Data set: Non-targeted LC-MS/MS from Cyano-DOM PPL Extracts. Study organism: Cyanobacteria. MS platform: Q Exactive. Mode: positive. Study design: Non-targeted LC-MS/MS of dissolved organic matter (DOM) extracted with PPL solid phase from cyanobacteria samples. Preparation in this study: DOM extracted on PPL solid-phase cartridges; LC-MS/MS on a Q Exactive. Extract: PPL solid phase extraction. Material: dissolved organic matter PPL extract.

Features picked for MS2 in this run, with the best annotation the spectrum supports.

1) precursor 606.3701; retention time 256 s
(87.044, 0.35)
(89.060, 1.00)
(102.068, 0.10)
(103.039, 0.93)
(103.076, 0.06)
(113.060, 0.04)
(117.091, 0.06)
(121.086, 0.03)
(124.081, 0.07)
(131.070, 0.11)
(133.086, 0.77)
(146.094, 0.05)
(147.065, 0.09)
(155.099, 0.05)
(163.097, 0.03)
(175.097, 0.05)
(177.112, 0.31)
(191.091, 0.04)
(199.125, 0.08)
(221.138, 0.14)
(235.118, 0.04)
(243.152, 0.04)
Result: C26H56NO14+; most likely C26H52O14 as [M+NH4]+. No structure assigned.
Possible structures for C26H52O14 [M+NH4]+ (probability): CCOC(=O)COCCOCCOCCOCCOCCOCCOCCOCCOCCOCCOCCO (in silico), p=11% | COC(=O)CCOCCOCCOCCOCCOCCOCCOCCOCCOCCOCCOCCO, p=6% | none of these, p=83%
Assigned peaks: 235.118 C10H19O6+ | 221.138 C10H21O5+ | 191.091 C8H15O5+ | 177.112 C8H17O4+ | 175.097 C8H15O4+ | 147.065 C6H11O4+ | 133.086 C6H13O3+ | 131.070 C6H11O3+ | 117.091 C6H13O2+ | 113.060 C6H9O2+ | 103.076 C5H11O2+ | 103.039 C4H7O3+ | 89.060 C4H9O2+ | 87.044 C4H7O2+

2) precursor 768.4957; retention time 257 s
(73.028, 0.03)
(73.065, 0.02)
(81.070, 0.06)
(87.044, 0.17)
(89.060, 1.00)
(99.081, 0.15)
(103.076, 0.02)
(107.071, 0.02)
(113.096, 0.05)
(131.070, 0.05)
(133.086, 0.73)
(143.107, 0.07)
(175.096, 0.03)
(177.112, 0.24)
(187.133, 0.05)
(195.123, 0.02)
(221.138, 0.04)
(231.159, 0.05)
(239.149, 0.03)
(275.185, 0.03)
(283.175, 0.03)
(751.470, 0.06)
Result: C34H74NO17+; most likely C34H70O17 as [M+NH4]+. No structure assigned.
Possible structures for C34H70O17 [M+NH4]+ (probability): CCC(CO)(COCCOCCOCCOCCOCCOCCOCCO)COCCOCCOCCOCCOCCOCCOCCO (in silico), p=7% | CCC(COCCOCCOCCOCCO)(COCCOCCOCCOCCOCCO)COCCOCCOCCOCCOCCO (in silico), p=4% | none of these, p=89%
Assigned peaks: 751.470 C34H71O17+ (NH3 lost) | 231.159 C12H23O4+ | 221.138 C10H21O5+ | 187.133 C10H19O3+ | 177.112 C8H17O4+ | 143.107 C8H15O2+ | 133.086 C6H13O3+ | 131.070 C6H11O3+ | 113.096 C7H13O+ | 99.081 C6H11O+ | 89.060 C4H9O2+ | 87.044 C4H7O2+ | 81.070 C6H9+

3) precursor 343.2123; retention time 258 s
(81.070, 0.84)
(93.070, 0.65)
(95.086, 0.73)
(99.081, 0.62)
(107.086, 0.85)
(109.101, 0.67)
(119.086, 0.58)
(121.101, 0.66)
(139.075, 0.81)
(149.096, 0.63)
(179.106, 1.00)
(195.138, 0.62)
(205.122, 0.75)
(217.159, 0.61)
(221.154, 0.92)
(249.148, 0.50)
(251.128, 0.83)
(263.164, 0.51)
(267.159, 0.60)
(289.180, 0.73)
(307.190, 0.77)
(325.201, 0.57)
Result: The ion is C18H31O6+.
Assigned peaks: 325.201 C18H29O5+ (H2O lost) | 307.190 C18H27O4+ (2 H2O lost) | 289.180 C18H25O3+ (3 H2O lost) | 267.159 C15H23O4+ (C3H8O2 lost) | 263.164 C16H23O3+ (C2H8O3 lost) | 249.148 C15H21O3+ (C3H10O3 lost) | 221.154 C14H21O2+ | 217.159 C15H21O+ | 195.138 C12H19O2+ | 179.106 C11H15O2+ | 149.096 C10H13O+ | 139.075 C8H11O2+ | 121.101 C9H13+ | 119.086 C9H11+ | 109.101 C8H13+ | 107.086 C8H11+ | 99.081 C6H11O+ | 95.086 C7H11+ | 93.070 C7H9+ | 81.070 C6H9+

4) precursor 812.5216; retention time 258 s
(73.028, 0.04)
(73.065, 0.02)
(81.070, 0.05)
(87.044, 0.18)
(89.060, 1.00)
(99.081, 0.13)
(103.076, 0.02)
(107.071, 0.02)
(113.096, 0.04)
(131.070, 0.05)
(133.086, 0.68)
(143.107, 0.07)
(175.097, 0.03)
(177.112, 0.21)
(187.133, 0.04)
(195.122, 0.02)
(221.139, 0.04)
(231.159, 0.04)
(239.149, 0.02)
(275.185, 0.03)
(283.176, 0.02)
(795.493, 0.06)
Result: C36H78NO18+; most likely C36H74O18 as [M+NH4]+. No structure assigned.
Possible structures for C36H74O18 [M+NH4]+ (probability): CCC(COCCOCCOCCOCCOCCO)(COCCOCCOCCOCCOCCO)COCCOCCOCCOCCOCCO, p=30% | CCC(COCCOCCOCCOCCO)(COCCOCCOCCOCCO)COCCOCCOCCOCCOCCOCCOCCO (in silico), p=5% | CCC(CO)(COCCOCCOCCOCCOCCOCCOCCO)COCCOCCOCCOCCOCCOCCOCCOCCO (in silico), p=4% | none of these, p=61%
Assigned peaks: 795.493 C36H75O18+ (NH3 lost) | 231.159 C12H23O4+ | 187.133 C10H19O3+ | 177.112 C8H17O4+ | 143.107 C8H15O2+ | 133.086 C6H13O3+ | 131.070 C6H11O3+ | 113.096 C7H13O+ | 99.081 C6H11O+ | 89.060 C4H9O2+ | 87.044 C4H7O2+ | 81.070 C6H9+

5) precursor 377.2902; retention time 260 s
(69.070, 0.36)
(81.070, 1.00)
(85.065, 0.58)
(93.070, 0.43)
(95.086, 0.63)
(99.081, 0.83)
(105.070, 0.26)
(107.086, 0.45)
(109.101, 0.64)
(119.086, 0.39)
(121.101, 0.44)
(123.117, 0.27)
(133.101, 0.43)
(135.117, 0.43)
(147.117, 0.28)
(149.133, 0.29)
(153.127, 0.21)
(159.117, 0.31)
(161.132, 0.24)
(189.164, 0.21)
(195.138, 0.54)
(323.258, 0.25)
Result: Best ion formula, uncertain: C20H41O6+.
Assigned peaks: 323.258 C20H35O3+ (3 H2O lost) | 195.138 C12H19O2+ | 189.164 C14H21+ | 161.132 C12H17+ | 159.117 C12H15+ | 153.127 C10H17O+ | 149.133 C11H17+ | 147.117 C11H15+ | 135.117 C10H15+ | 133.101 C10H13+ | 123.117 C9H15+ | 121.101 C9H13+ | 119.086 C9H11+ | 109.101 C8H13+ | 107.086 C8H11+ | 105.070 C8H9+ | 99.081 C6H11O+ | 95.086 C7H11+ | 93.070 C7H9+ | 85.065 C5H9O+ | 81.070 C6H9+ | 69.070 C5H9+

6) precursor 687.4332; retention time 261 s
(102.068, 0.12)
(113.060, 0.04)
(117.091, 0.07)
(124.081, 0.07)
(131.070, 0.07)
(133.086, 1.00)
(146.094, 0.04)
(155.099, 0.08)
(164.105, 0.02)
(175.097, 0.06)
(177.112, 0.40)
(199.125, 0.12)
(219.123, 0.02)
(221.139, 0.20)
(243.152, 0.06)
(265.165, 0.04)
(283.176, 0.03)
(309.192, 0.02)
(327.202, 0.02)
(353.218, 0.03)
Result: No annotation.

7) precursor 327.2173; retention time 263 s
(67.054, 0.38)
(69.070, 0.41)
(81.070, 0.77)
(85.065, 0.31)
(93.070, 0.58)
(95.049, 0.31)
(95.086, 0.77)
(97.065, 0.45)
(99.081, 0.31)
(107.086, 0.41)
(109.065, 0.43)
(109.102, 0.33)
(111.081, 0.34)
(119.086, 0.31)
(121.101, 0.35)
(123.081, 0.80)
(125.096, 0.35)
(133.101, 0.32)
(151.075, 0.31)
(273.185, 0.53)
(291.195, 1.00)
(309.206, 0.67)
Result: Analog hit: FA 18:2;O3 | [M+H-H2O]+ | delta +15.9949 | +O. That gives C18H31O5+. The link is tentative.
Assigned peaks: 309.206 C18H29O4+ (H2O lost) | 291.195 C18H27O3+ (2 H2O lost) | 273.185 C18H25O2+ (3 H2O lost) | 151.075 C9H11O2+ | 133.101 C10H13+ | 125.096 C8H13O+ | 123.081 C8H11O+ | 121.101 C9H13+ | 119.086 C9H11+ | 111.081 C7H11O+ | 109.102 C8H13+ | 109.065 C7H9O+ | 107.086 C8H11+ | 99.081 C6H11O+ | 97.065 C6H9O+ | 95.086 C7H11+ | 95.049 C6H7O+ | 93.070 C7H9+ | 85.065 C5H9O+ | 81.070 C6H9+ | 69.070 C5H9+ | 67.054 C5H7+

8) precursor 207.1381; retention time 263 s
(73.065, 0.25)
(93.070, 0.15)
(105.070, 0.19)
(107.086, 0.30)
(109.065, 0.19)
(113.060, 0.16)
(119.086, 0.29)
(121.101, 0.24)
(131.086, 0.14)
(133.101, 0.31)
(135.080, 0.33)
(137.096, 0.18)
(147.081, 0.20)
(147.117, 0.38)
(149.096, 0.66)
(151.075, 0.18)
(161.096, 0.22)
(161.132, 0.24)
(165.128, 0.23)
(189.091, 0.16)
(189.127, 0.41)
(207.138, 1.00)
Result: The ion is C13H19O2+.
Assigned peaks: 207.138 C13H19O2+ precursor | 189.127 C13H17O+ (H2O lost) | 165.128 C11H17O+ (C2H2O lost) | 161.132 C12H17+ (CH2O2 lost) | 161.096 C11H13O+ (C2H6O lost) | 151.075 C9H11O2+ (C4H8 lost) | 149.096 C10H13O+ (C3H6O lost) | 147.117 C11H15+ (C2H4O2 lost) | 147.081 C10H11O+ (C3H8O lost) | 137.096 C9H13O+ (C4H6O lost) | 135.080 C9H11O+ (C4H8O lost) | 133.101 C10H13+ (C3H6O2 lost) | 131.086 C10H11+ (C3H8O2 lost) | 121.101 C9H13+ (C4H6O2 lost) | 119.086 C9H11+ (C4H8O2 lost) | 113.060 C6H9O2+ (C7H10 lost) | 109.065 C7H9O+ (C6H10O lost) | 107.086 C8H11+ | 105.070 C8H9+ | 93.070 C7H9+ | 73.065 C4H9O+

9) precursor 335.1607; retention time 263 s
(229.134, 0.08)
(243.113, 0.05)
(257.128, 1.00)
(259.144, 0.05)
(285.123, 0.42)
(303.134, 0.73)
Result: C17H23N2O5+; most likely C17H22N2O5 as [M+H]+. No structure assigned.
Assigned peaks: 303.134 C16H19N2O4+ (CH4O lost) | 285.123 C16H17N2O3+ (CH6O2 lost) | 259.144 C15H19N2O2+ (C2H4O3 lost) | 257.128 C15H17N2O2+ (C2H6O3 lost) | 243.113 C14H15N2O2+ (C3H8O3 lost) | 229.134 C14H17N2O+

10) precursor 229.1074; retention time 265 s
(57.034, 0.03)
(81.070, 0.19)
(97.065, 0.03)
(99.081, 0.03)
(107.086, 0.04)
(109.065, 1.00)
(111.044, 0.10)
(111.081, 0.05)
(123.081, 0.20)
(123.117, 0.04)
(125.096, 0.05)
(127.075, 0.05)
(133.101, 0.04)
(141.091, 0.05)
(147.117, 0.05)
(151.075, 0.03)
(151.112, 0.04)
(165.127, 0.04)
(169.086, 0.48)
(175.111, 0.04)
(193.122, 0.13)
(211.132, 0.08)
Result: C11H17O5+; most likely C11H16O5 as [M+H]+. No structure assigned.
Assigned peaks: 169.086 C9H13O3+ (C2H4O2 lost) | 141.091 C8H13O2+ (C3H4O3 lost) | 127.075 C7H11O2+ | 125.096 C8H13O+ | 123.117 C9H15+ | 123.081 C8H11O+ | 111.081 C7H11O+ | 111.044 C6H7O2+ | 109.065 C7H9O+ | 81.070 C6H9+

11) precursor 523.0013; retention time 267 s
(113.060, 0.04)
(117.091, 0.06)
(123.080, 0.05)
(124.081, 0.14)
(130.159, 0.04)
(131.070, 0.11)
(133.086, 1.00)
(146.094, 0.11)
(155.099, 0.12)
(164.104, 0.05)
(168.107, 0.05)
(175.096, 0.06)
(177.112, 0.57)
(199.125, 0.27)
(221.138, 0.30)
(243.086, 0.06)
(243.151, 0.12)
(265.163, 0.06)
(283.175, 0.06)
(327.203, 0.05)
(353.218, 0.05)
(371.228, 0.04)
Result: No annotation.

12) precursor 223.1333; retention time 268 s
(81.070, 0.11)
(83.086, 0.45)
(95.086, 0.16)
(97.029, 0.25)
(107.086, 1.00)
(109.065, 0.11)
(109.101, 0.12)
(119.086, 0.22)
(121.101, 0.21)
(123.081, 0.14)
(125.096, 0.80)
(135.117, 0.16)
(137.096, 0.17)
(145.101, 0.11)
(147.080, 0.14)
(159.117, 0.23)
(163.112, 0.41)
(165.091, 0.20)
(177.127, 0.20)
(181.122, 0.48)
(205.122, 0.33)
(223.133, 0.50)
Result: The ion is C13H19O3+.
Assigned peaks: 223.133 C13H19O3+ precursor | 205.122 C13H17O2+ (H2O lost) | 181.122 C11H17O2+ (C2H2O lost) | 177.127 C12H17O+ (CH2O2 lost) | 165.091 C10H13O2+ (C3H6O lost) | 163.112 C11H15O+ (C2H4O2 lost) | 159.117 C12H15+ (CH2O2 + H2O lost) | 147.080 C10H11O+ (C3H8O2 lost) | 145.101 C11H13+ (C2H6O3 lost) | 137.096 C9H13O+ (C4H6O2 lost) | 135.117 C10H15+ (C3H4O3 lost) | 125.096 C8H13O+ (C5H6O2 lost) | 123.081 C8H11O+ | 121.101 C9H13+ | 119.086 C9H11+ | 109.101 C8H13+ | 109.065 C7H9O+ | 107.086 C8H11+ | 97.029 C5H5O2+ | 95.086 C7H11+ | 83.086 C6H11+ | 81.070 C6H9+
